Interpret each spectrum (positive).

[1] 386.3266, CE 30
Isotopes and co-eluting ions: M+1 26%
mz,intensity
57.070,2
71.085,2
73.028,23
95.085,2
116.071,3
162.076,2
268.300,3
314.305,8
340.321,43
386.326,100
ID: Best ion formula, uncertain: C22H44NO4+. Class: Carboxylic acids and derivatives. Retention 332 s.
Peak assignments: 57.070 C4H9+ | 71.085 C5H11+ | 73.028 C3H5O2+ | 95.085 C7H11+ | 116.071 C5H10NO2+ | 162.076 C6H12NO4+ | 268.300 C18H38N+ | 314.305 C19H40NO2+ loss of C3H4O2 | 340.321 C21H42NO2+ loss of CH2O2 | 386.326 C22H44NO4+ precursor

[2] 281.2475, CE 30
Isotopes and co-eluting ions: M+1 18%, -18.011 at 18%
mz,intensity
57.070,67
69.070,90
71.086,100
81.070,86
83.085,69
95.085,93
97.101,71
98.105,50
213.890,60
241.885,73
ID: Composition C18H33O2+; not identified further. Retention 331 s.
Peak assignments: 57.070 C4H9+ | 69.070 C5H9+ | 71.086 C5H11+ | 81.070 C6H9+ | 83.085 C6H11+ | 95.085 C7H11+ | 97.101 C7H13+

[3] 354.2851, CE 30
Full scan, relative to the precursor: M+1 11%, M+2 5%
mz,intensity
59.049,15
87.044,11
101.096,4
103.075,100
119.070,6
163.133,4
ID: Likely formula C17H36O6 ([M+NH4]+, ion C17H40NO6+). Class: Organooxygen compounds. Retention 334 s.
Peak assignments: 59.049 C3H7O+ | 87.044 C4H7O2+ | 101.096 C6H13O+ | 103.075 C5H11O2+ | 119.070 C5H11O3+ | 163.133 C8H19O3+
Ranked candidates for C17H36O6 [M+NH4]+: CCCCOCCOCCOCOCCOCCOCCCC (42%) | other (58%)

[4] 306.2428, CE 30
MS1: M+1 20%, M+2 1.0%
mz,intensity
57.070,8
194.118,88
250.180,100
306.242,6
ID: Composition C19H32NO2+; not identified further. Class: Benzene and substituted derivatives. Retention 334 s.
Peak assignments: 57.070 C4H9+ | 194.118 C11H16NO2+ | 250.180 C15H24NO2+ loss of C4H8 | 306.242 C19H32NO2+ precursor

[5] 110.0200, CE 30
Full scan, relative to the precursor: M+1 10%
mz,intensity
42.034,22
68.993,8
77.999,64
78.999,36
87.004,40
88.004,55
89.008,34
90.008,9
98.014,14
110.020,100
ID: No confident match or formula. Retention 332 s.

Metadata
Sample origin: Lacticaseibacillus casei
Acquired on: Thermo Orbitrap Exploris 120
Dose: 1.5 mM
Material: bacterial cells
Genotype: wild type
Medium: MRS
Treatment: hydrogen peroxide oxidative stress
Time: 2 hours
Method: positive ion mode, reversed phase
Dataset: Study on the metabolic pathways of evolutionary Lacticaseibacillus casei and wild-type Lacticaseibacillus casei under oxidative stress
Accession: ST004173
